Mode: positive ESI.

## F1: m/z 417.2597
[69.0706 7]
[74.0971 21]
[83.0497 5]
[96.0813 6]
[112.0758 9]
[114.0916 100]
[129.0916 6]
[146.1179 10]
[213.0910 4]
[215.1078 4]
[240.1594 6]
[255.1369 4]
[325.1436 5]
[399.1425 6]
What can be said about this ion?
Likely formula C20H36N2O7 ([M+H]+, ion C20H37N2O7+). Confidence 0.80. RT 4.9 min.
Annotated peaks: 240.1594 C13H22NO3+; 215.1078 C14H15O2+; 213.0910 C14H13O2+; 146.1179 C7H16NO2+; 129.0916 C7H13O2+; 114.0916 C6H12NO+; 112.0758 C6H10NO+; 96.0813 C6H10N+; 83.0497 C5H7O+; 74.0971 C4H12N+; 69.0706 C5H9+

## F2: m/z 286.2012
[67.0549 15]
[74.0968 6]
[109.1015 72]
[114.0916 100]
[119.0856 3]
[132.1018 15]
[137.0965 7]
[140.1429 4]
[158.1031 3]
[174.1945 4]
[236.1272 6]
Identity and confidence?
The ion is C15H28NO4+. Confidence 1.00. RT 5.3 min.
Annotated peaks: 137.0965 C9H13O+; 132.1018 C6H14NO2+; 114.0916 C6H12NO+; 109.1015 C8H13+; 74.0968 C4H12N+; 67.0549 C5H7+

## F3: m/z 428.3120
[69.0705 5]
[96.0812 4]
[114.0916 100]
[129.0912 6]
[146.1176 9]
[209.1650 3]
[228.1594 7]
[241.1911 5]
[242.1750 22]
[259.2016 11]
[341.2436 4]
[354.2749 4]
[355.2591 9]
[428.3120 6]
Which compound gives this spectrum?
Likely formula C22H41N3O5 ([M+H]+, ion C22H42N3O5+). Confidence 0.97. RT 5.1 min.
Ranked candidates for C22H41N3O5 [M+H]+: CCC(=O)NCCCCCC(=O)NCCCCCC(=O)NCCCCCC(=O)OC (in silico) 0.17; other 0.83
Annotated peaks: 428.3120 precursor; 259.2016 C13H27N2O3+; 242.1750 C13H24NO3+; 241.1911 C13H25N2O2+; 228.1594 C12H22NO3+; 146.1176 C7H16NO2+; 129.0912 C7H13O2+; 114.0916 C6H12NO+; 96.0812 C6H10N+; 69.0705 C5H9+

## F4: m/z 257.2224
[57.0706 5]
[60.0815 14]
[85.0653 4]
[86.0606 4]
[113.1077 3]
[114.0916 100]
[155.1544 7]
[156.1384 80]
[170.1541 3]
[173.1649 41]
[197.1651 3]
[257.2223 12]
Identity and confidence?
The ion is C14H29N2O2+. Confidence 0.99. RT 5.1 min.
Annotated peaks: 257.2223 precursor; 173.1649 C9H21N2O+; 156.1384 C9H18NO+; 155.1544 C9H19N2+; 114.0916 C6H12NO+; 86.0606 C4H8NO+; 85.0653 C5H9O+; 60.0815 C3H10N+; 57.0706 C4H9+

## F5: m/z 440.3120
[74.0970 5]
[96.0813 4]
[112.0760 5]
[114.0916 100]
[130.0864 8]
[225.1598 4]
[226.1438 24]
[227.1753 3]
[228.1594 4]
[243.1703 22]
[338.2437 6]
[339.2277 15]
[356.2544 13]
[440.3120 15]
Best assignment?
The ion is C23H42N3O5+. Confidence 0.97. RT 5.0 min.
Annotated peaks: 440.3120 precursor; 243.1703 C12H23N2O3+; 226.1438 C12H20NO3+; 225.1598 C12H21N2O2+; 130.0864 C6H12NO2+; 114.0916 C6H12NO+; 112.0760 C6H10NO+; 74.0970 C4H12N+

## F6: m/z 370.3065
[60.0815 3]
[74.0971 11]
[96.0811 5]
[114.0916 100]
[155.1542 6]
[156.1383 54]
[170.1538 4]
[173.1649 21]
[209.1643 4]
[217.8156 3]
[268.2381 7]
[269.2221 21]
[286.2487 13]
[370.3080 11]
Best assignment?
Likely formula C20H39N3O3 ([M+H]+, ion C20H40N3O3+). Likely class: Fatty Acyls. Confidence 0.97. RT 5.5 min.
Annotated peaks: 370.3080 precursor; 173.1649 C9H21N2O+; 170.1538 C10H20NO+; 156.1383 C9H18NO+; 155.1542 C9H19N2+; 114.0916 C6H12NO+; 96.0811 C6H10N+; 74.0971 C4H12N+

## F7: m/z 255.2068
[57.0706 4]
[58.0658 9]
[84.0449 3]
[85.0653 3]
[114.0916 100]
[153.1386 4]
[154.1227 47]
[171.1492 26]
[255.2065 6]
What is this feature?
The ion is C14H27N2O2+. Likely class: Fatty Acyls. Confidence 1.00. RT 4.8 min.
Annotated peaks: 255.2065 precursor; 171.1492 C9H19N2O+; 154.1227 C9H16NO+; 153.1386 C9H17N2+; 114.0916 C6H12NO+; 58.0658 C3H8N+; 57.0706 C4H9+

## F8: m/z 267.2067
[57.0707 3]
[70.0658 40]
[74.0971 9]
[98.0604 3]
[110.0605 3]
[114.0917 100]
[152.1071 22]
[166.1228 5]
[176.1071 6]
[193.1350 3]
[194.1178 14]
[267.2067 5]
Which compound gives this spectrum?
Likely formula C15H26N2O2 ([M+H]+, ion C15H27N2O2+). Confidence 0.92. RT 5.5 min.
Annotated peaks: 267.2067 precursor; 194.1178 C11H16NO2+; 166.1228 C10H16NO+; 152.1071 C9H14NO+; 114.0917 C6H12NO+; 74.0971 C4H12N+; 70.0658 C4H8N+

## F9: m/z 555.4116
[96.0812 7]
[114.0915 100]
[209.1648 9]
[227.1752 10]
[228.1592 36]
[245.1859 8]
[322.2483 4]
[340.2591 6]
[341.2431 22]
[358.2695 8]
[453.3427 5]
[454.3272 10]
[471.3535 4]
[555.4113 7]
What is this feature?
Likely formula C29H54N4O6 ([M+H]+, ion C29H55N4O6+). Confidence 0.93. RT 5.6 min.
Ranked candidates for C29H54N4O6 [M+H]+: CCCCC(=O)NCCCCCC(=O)NCCCCCC(=O)NCCCCCC(=O)NCCCCCC(=O)O (in silico) 0.16; other 0.84
Annotated peaks: 555.4113 precursor; 245.1859 C12H25N2O3+; 227.1752 C12H23N2O2+; 209.1648 C12H21N2O+; 114.0915 C6H12NO+; 96.0812 C6H10N+

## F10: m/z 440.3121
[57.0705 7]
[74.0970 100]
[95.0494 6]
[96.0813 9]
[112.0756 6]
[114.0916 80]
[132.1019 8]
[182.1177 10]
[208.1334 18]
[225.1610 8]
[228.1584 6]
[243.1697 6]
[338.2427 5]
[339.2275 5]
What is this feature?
Ion formula probably C23H42N3O5+. Confidence 0.75. RT 5.4 min.
Annotated peaks: 225.1610 C12H21N2O2+; 208.1334 C12H18NO2+; 182.1177 C10H16NO2+; 132.1019 C6H14NO2+; 114.0916 C6H12NO+; 112.0756 C6H10NO+; 96.0813 C6H10N+; 95.0494 C6H7O+; 74.0970 C4H12N+; 57.0705 C4H9+

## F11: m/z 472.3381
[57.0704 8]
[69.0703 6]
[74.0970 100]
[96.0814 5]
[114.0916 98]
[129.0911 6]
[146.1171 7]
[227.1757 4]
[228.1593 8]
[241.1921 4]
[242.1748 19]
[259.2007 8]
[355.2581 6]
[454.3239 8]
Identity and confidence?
Likely formula C24H45N3O6 ([M+H]+, ion C24H46N3O6+). Confidence 0.96. RT 5.1 min.
Annotated peaks: 228.1593 C12H22NO3+; 227.1757 C12H23N2O2+; 146.1171 C7H16NO2+; 129.0911 C7H13O2+; 114.0916 C6H12NO+; 96.0814 C6H10N+; 74.0970 C4H12N+; 69.0703 C5H9+; 57.0704 C4H9+

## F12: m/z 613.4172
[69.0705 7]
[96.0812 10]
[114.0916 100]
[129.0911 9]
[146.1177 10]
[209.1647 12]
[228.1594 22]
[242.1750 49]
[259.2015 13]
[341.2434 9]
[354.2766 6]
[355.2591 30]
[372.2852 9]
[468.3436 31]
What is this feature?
Likely formula C31H56N4O8 ([M+H]+, ion C31H57N4O8+). Confidence 0.97. RT 5.4 min.
Annotated peaks: 468.3436 C25H46N3O5+; 354.2766 C19H36N3O3+; 259.2015 C13H27N2O3+; 228.1594 C12H22NO3+; 209.1647 C12H21N2O+; 146.1177 C7H16NO2+; 129.0911 C7H13O2+; 114.0916 C6H12NO+; 96.0812 C6H10N+; 69.0705 C5H9+

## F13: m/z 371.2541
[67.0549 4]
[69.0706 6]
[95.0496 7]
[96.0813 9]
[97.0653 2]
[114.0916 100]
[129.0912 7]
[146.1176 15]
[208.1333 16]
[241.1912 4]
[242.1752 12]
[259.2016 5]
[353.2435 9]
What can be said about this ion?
Likely formula C19H34N2O5 ([M+H]+, ion C19H35N2O5+). Likely class: Fatty Acyls. Confidence 0.90. RT 4.8 min.
Annotated peaks: 259.2016 C13H27N2O3+; 242.1752 C13H24NO3+; 208.1333 C12H18NO2+; 146.1176 C7H16NO2+; 129.0912 C7H13O2+; 114.0916 C6H12NO+; 96.0813 C6H10N+; 95.0496 C6H7O+; 69.0706 C5H9+; 67.0549 C5H7+

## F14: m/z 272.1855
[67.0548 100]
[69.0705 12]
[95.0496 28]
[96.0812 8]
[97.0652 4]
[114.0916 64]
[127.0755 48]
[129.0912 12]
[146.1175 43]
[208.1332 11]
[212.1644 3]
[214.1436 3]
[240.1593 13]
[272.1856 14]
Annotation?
The ion is C14H26NO4+. Likely class: Fatty Acyls. Confidence 1.00. RT 5.5 min.
Annotated peaks: 272.1856 precursor; 240.1593 C13H22NO3+; 208.1332 C12H18NO2+; 146.1175 C7H16NO2+; 129.0912 C7H13O2+; 127.0755 C7H11O2+; 114.0916 C6H12NO+; 97.0652 C6H9O+; 96.0812 C6H10N+; 95.0496 C6H7O+; 69.0705 C5H9+; 67.0548 C5H7+

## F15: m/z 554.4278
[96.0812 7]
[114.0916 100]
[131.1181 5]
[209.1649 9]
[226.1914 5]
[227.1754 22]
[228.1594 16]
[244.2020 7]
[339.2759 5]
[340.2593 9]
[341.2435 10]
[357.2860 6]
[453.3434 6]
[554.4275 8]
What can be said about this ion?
Likely formula C29H55N5O5 ([M+H]+, ion C29H56N5O5+). Confidence 0.98. RT 5.0 min.
Annotated peaks: 554.4275 precursor; 339.2759 C18H35N4O2+; 244.2020 C12H26N3O2+; 228.1594 C12H22NO3+; 227.1754 C12H23N2O2+; 226.1914 C12H24N3O+; 209.1649 C12H21N2O+; 131.1181 C6H15N2O+; 114.0916 C6H12NO+; 96.0812 C6H10N+

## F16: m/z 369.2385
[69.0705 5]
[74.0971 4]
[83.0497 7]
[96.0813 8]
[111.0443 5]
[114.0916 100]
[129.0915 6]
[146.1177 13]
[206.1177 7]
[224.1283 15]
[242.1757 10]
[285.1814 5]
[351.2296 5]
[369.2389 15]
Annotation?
The ion is C19H33N2O5+. Likely class: Fatty Acyls. Confidence 1.00. RT 5.2 min.
Annotated peaks: 369.2389 precursor; 351.2296 C19H31N2O4+; 285.1814 C14H25N2O4+; 242.1757 C13H24NO3+; 224.1283 C12H18NO3+; 206.1177 C12H16NO2+; 146.1177 C7H16NO2+; 129.0915 C7H13O2+; 114.0916 C6H12NO+; 111.0443 C6H7O2+; 96.0813 C6H10N+; 83.0497 C5H7O+; 69.0705 C5H9+

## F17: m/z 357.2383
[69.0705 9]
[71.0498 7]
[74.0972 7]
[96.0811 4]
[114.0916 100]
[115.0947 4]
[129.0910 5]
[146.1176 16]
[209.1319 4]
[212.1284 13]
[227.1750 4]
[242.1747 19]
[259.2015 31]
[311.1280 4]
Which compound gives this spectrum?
Likely formula C18H32N2O5 ([M+H]+, ion C18H33N2O5+). Likely class: Fatty Acyls. Confidence 0.96. RT 5.0 min.
Ranked candidates for C18H32N2O5 [M+H]+: COC(=O)CCCCCNC(=O)CCCCCNC(=O)CCC(C)=O (in silico) 0.10; other 0.90
Annotated peaks: 212.1284 C11H18NO3+; 146.1176 C7H16NO2+; 129.0910 C7H13O2+; 114.0916 C6H12NO+; 74.0972 C4H12N+; 71.0498 C4H7O+; 69.0705 C5H9+

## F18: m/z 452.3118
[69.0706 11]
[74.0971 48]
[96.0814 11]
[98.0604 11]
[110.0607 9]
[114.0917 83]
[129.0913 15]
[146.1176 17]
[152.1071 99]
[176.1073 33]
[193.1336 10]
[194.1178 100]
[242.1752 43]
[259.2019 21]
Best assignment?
Likely formula C24H41N3O5 ([M+H]+, ion C24H42N3O5+). Confidence 0.93. RT 5.0 min.
Annotated peaks: 259.2019 C13H27N2O3+; 242.1752 C13H24NO3+; 194.1178 C11H16NO2+; 193.1336 C11H17N2O+; 176.1073 C11H14NO+; 152.1071 C9H14NO+; 146.1176 C7H16NO2+; 129.0913 C7H13O2+; 114.0917 C6H12NO+; 110.0607 C6H8NO+; 98.0604 C5H8NO+; 96.0814 C6H10N+; 74.0971 C4H12N+; 69.0706 C5H9+

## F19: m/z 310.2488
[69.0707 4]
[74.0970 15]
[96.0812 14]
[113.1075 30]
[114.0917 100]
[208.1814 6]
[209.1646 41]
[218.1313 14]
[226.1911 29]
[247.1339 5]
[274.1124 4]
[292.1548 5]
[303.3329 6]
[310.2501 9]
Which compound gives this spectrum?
Likely formula C17H31N3O2 ([M+H]+, ion C17H32N3O2+). Confidence 0.97. RT 5.5 min.
Annotated peaks: 310.2501 precursor; 209.1646 C12H21N2O+; 208.1814 C12H22N3+; 114.0917 C6H12NO+; 113.1075 C6H13N2+; 96.0812 C6H10N+; 74.0970 C4H12N+

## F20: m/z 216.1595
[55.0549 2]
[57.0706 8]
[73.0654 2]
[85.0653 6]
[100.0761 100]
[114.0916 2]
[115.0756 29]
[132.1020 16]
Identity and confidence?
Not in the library, but it fragments like Val-C5:0 (CCCCC(=O)NC(C(=O)O)C(C)C) offset by +14.0157 = +CH2. Likely C11H21NO3, observed as [M+H]+. Most simply one more CH2 (methylated form or homolog), position undetermined. RT 5.1 min.
Annotated peaks: 132.1020 C6H14NO2+; 115.0756 C6H11O2+; 114.0916 C6H12NO+; 100.0761 C5H10NO+; 85.0653 C5H9O+; 73.0654 C4H9O+; 57.0706 C4H9+

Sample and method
Source given for the study: environmental samples
Acquired on: Q Exactive HF
Study design: Dissolved organic matter extracted from seawater by PPL solid-phase extraction was profiled by untargeted LC-MS/MS in positive mode. Samples include ocean casts and shipboard incubation experiments (E1-E3) with time zero and final or later time points.
Preparation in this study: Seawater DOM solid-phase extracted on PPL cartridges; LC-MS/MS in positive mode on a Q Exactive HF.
Sample: material: seawater dissolved organic matter; method: LC-MS/MS positive mode, Q Exactive HF; extract: PPL solid-phase extraction; setting: ocean cast 43
Study: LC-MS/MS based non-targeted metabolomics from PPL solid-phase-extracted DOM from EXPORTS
Keywords: DOM, LC-MS/MS
Repository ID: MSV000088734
